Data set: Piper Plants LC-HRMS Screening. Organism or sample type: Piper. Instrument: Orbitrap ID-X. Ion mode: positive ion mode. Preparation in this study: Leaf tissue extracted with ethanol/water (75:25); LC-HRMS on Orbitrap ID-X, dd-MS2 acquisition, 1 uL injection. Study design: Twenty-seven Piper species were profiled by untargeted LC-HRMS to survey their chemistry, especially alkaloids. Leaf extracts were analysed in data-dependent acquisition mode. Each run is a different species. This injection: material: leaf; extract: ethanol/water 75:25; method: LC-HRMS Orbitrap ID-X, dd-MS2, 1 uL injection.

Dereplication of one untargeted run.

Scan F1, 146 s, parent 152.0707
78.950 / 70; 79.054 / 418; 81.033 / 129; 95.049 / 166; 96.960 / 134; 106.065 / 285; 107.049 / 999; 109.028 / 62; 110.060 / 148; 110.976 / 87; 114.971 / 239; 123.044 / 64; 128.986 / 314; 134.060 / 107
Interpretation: Peaks explained: 110.060 C6H8NO+, 107.049 C7H7O+, 106.065 C7H8N+, 95.049 C6H7O+, 81.033 C5H5O+, 79.054 C6H7+. The ion is C8H10NO2+. Class: Phenols. May be an in-source fragment. Estimated probability 1.00.

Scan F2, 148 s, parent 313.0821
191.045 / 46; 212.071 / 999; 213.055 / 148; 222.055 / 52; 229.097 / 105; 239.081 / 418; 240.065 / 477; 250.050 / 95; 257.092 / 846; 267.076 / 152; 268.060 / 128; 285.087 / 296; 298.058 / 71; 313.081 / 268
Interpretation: Fragments: 257.092 C14H13N2O3+, 212.071 C13H10NO2+. Likely formula C16H12N2O5 ([M+H]+, ion C16H13N2O5+). Estimated probability 0.96.

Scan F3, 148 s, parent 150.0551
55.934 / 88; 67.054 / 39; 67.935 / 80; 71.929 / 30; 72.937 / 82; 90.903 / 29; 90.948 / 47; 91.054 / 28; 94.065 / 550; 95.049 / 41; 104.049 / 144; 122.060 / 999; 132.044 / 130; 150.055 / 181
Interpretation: Assigned ions: 122.060 C7H8NO+, 94.065 C6H8N+. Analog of 6-Amino-2H-chromen-2-one (Nc1ccc2oc(=O)ccc2c1); mass difference -12.0000, -C. Ion C8H8NO2+, neutral C8H7NO2. Treat the relationship as a lead only.

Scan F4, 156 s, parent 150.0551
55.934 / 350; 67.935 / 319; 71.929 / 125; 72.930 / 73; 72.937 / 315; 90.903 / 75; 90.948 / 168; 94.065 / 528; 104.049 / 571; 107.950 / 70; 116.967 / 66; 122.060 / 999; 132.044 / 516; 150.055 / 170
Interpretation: Fragments: 132.044 C8H6NO+, 122.060 C7H8NO+, 104.049 C7H6N+, 94.065 C6H8N+. Likely formula C8H7NO2 ([M+H]+, ion C8H8NO2+). Estimated probability 0.95.
Chance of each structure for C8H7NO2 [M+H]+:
  0.15 5,6-Dihydroxyindole, Oc1cc2cc[nH]c2cc1O
  0.04 3H-indole-2,3-diol, OC1=Nc2ccccc2C1O
  0.81 none of these

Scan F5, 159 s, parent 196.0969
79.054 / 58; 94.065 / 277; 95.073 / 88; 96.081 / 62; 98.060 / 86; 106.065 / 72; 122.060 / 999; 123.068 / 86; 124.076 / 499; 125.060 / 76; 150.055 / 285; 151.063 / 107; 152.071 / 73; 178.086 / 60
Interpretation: Assigned ions: 150.055 C8H8NO2+, 124.076 C7H10NO+, 122.060 C7H8NO+. The ion is C10H14NO3+. Estimated probability 0.99.
Chance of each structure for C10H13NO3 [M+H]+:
  0.10 1-ethoxy-6-methyl-1,3-dihydrofuro[3,4-c]pyridin-7-ol, CCOC1OCc2cnc(C)c(O)c21
  0.90 none of these

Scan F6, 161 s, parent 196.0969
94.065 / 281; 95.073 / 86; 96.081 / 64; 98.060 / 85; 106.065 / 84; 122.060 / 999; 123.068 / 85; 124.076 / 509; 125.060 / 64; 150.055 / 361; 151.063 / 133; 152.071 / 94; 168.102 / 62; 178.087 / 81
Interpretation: Fragment formulas: 150.055 C8H8NO2+, 124.076 C7H10NO+, 122.060 C7H8NO+, 94.065 C6H8N+. The ion is C10H14NO3+. Estimated probability 0.99.
Chance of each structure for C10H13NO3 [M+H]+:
  0.10 1-ethoxy-6-methyl-1,3-dihydrofuro[3,4-c]pyridin-7-ol, CCOC1OCc2cnc(C)c(O)c21
  0.90 none of these

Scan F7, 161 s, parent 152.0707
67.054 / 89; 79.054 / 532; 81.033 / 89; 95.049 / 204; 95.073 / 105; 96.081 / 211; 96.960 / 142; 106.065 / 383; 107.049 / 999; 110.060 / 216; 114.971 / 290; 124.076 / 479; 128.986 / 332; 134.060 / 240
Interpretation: Assigned ions: 134.060 C8H8NO+, 124.076 C7H10NO+, 110.060 C6H8NO+, 107.049 C7H7O+, 106.065 C7H8N+, 79.054 C6H7+. The ion is C8H10NO2+. May be an in-source fragment. Estimated probability 1.00.

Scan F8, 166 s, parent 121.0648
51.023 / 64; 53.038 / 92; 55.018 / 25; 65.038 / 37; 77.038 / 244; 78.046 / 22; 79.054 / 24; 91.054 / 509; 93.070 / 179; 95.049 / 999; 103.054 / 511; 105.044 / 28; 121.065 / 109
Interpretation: Fragments: 103.054 C8H7+, 95.049 C6H7O+, 91.054 C7H7+, 77.038 C6H5+. The ion is C8H9O+. Estimated probability 1.00.

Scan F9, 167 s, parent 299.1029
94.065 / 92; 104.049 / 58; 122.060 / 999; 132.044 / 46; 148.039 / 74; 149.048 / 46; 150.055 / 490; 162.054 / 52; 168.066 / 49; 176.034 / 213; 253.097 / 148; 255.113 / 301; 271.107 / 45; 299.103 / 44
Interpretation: Peaks explained: 255.113 C15H15N2O2+, 176.034 C9H6NO3+, 150.055 C8H8NO2+, 122.060 C7H8NO+. Likely formula C16H14N2O4 ([M+H]+, ion C16H15N2O4+). Estimated probability 0.82.

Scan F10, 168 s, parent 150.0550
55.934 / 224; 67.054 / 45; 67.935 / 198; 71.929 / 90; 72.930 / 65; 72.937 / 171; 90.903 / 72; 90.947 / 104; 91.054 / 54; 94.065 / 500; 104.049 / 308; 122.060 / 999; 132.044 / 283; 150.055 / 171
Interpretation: Main product ions: 122.060 C7H8NO+, 94.065 C6H8N+. The ion is C8H8NO2+. Estimated probability 1.00.

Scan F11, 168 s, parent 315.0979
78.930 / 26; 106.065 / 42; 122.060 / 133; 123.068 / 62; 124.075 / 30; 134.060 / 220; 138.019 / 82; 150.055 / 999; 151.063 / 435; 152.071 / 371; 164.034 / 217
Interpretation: Tentative composition C16H15N2O5+. This ion alone may not settle the call. Estimated probability 0.67.

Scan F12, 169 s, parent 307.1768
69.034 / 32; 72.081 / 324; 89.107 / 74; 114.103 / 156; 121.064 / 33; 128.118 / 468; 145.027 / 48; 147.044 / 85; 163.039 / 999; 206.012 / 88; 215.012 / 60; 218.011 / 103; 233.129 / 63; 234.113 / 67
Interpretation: Peaks explained: 163.039 C9H7O3+, 128.118 C6H14N3+, 114.103 C5H12N3+, 72.081 C4H10N+. Likely formula C15H22N4O3 ([M+H]+, ion C15H23N4O3+). Class: Cinnamic acids and derivatives. Estimated probability 0.94.
Chance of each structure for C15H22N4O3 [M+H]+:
  0.15 CNC(=N)NCCCCNC(=O)C=Cc1ccc(O)c(O)c1 (in silico)
  0.85 none of these

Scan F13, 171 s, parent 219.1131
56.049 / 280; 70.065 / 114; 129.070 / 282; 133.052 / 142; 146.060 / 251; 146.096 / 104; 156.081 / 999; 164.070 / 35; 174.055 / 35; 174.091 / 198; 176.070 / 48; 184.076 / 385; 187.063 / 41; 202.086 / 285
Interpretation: Formula only (level 4): C12H14N2O2, [M+H]+.

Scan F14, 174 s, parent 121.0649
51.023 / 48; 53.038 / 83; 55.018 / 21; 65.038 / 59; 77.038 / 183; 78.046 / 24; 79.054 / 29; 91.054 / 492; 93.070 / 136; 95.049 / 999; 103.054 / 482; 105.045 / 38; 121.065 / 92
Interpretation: Fragment formulas: 95.049 C6H7O+, 91.054 C7H7+. The ion is C8H9O+. Estimated probability 1.00.

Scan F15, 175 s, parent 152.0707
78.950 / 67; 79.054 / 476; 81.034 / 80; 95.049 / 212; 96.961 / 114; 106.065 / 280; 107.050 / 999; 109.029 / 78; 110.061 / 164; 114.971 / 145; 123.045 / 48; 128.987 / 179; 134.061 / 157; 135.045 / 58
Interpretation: Assigned ions: 107.050 C7H7O+, 106.065 C7H8N+, 79.054 C6H7+. The ion is C8H10NO2+. Class: Phenols. Estimated probability 1.00.

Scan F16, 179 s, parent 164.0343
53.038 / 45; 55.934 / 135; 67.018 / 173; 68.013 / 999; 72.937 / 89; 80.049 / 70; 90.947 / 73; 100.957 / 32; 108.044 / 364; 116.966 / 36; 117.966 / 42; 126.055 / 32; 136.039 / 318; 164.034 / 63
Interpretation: Main product ions: 136.039 C7H6NO2+, 108.044 C6H6NO+, 68.013 C3H2NO+, 67.018 C4H3O+. The ion is C8H6NO3+. Estimated probability 0.92.

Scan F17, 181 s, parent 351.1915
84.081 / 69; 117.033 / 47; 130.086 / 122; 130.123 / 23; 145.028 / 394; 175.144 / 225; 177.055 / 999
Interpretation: Fragment formulas: 177.055 C10H9O3+, 175.144 C8H19N2O2+, 145.028 C9H5O2+, 130.086 C6H12NO2+. Likely formula C18H26N2O5 ([M+H]+, ion C18H27N2O5+). Estimated probability 0.96.

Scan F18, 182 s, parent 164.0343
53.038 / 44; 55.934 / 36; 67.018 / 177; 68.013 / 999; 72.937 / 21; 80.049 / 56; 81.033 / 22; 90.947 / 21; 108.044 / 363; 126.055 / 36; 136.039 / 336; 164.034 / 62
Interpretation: Assigned ions: 108.044 C6H6NO+, 68.013 C3H2NO+. The ion is C8H6NO3+. Estimated probability 1.00.

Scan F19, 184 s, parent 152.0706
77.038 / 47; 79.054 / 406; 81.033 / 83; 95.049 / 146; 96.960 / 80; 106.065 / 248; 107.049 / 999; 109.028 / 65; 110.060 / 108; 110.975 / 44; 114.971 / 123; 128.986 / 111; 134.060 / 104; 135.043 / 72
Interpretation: Fragment formulas: 107.049 C7H7O+, 106.065 C7H8N+, 95.049 C6H7O+, 79.054 C6H7+. The ion is C8H10NO2+. Class: Phenols. Estimated probability 1.00.

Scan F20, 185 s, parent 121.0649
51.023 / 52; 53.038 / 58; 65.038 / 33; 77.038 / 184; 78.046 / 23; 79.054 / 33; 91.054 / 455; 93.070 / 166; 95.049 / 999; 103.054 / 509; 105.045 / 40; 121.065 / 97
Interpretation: The ion is C8H9O+. Estimated probability 1.00.

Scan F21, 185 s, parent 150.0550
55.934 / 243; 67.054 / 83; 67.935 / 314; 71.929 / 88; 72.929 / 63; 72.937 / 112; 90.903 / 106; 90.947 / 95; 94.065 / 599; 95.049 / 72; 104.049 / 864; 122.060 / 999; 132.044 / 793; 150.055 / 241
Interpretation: Fragments: 122.060 C7H8NO+, 104.049 C7H6N+. Likely formula C8H7NO2 ([M+H]+, ion C8H8NO2+). Estimated probability 0.95.
Chance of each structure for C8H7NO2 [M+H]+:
  0.15 5,6-Dihydroxyindole, Oc1cc2cc[nH]c2cc1O
  0.04 3H-indole-2,3-diol, OC1=Nc2ccccc2C1O
  0.81 none of these

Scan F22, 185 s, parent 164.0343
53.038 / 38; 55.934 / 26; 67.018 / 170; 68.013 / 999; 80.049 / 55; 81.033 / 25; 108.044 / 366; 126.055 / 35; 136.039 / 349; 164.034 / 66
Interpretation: Fragments: 136.039 C7H6NO2+, 108.044 C6H6NO+, 68.013 C3H2NO+. The ion is C8H6NO3+. Estimated probability 1.00.

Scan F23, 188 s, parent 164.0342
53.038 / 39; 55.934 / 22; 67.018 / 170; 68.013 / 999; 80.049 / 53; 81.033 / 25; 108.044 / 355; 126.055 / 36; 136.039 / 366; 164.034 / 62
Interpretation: The ion is C8H6NO3+. Estimated probability 1.00.

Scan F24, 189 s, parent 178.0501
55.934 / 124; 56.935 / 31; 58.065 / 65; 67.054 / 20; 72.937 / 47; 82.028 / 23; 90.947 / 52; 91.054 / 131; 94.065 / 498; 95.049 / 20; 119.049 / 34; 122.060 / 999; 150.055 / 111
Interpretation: Peaks explained: 150.055 C8H8NO2+, 122.060 C7H8NO+, 94.065 C6H8N+, 91.054 C7H7+. The ion is C9H8NO3+. Estimated probability 1.00.

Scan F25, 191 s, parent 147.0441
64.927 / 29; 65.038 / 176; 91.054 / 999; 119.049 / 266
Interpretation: The ion is C9H7O2+. Estimated probability 1.00.

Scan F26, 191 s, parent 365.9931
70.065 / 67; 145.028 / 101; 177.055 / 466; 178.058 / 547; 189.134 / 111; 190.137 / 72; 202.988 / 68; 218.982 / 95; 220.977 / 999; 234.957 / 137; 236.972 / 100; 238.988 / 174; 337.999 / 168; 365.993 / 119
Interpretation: Unassigned.

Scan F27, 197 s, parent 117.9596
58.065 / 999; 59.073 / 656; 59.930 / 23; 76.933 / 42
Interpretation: Unassigned.

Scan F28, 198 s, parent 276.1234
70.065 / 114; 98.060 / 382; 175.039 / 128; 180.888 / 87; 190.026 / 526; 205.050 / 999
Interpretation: Assigned ions: 205.050 C11H9O4+, 175.039 C10H7O3+, 98.060 C5H8NO+, 70.065 C4H8N+. Likely formula C15H17NO4 ([M+H]+, ion C15H18NO4+). Estimated probability 0.99.
Chance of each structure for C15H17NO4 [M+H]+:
  0.49 COc1cc2c(cc1C=CC(=O)N1CCCC1)OCO2
  0.05 COc1cc(C=CC(=O)N2CCCC2)cc2c1OCO2
  0.46 none of these

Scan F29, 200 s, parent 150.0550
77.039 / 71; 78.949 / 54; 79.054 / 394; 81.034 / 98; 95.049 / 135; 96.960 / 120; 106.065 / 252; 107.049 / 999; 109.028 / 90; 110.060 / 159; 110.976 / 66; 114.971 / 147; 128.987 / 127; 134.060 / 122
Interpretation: Fragment formulas: 107.049 C7H7O+, 106.065 C7H8N+, 79.054 C6H7+. The ion is C8H8NO2+. Estimated probability 0.98.

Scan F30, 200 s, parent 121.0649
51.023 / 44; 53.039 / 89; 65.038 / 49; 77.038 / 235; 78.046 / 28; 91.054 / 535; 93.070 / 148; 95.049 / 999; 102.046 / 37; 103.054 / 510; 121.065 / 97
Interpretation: Fragments: 103.054 C8H7+, 95.049 C6H7O+, 91.054 C7H7+. The ion is C8H9O+. May be an in-source fragment. Estimated probability 1.00.

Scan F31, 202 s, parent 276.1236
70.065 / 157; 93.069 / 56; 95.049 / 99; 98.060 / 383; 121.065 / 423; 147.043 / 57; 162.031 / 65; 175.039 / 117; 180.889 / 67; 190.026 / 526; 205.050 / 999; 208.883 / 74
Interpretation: Likely formula C15H17NO4 ([M+H]+, ion C15H18NO4+). Estimated probability 0.97.
Chance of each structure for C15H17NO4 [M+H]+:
  0.49 COc1cc2c(cc1C=CC(=O)N1CCCC1)OCO2
  0.05 COc1cc(C=CC(=O)N2CCCC2)cc2c1OCO2
  0.46 none of these

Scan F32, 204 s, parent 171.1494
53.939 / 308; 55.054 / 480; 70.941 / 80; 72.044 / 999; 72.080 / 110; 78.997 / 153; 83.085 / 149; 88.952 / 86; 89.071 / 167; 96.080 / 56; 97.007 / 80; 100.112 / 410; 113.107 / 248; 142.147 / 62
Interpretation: Peaks explained: 113.107 C6H13N2+, 100.112 C6H14N+, 72.044 C3H6NO+, 55.054 C4H7+. Likely formula C9H18N2O ([M+H]+, ion C9H19N2O+). Estimated probability 0.97.
Chance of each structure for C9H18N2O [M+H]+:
  0.36 3-Cyclohexyl-1,1-dimethylurea, CN(C)C(=O)NC1CCCCC1
  0.64 none of these

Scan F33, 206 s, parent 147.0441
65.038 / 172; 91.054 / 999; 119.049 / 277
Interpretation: Main product ions: 119.049 C8H7O+, 91.054 C7H7+, 65.038 C5H5+. The ion is C9H7O2+. May be an in-source fragment. Estimated probability 1.00.
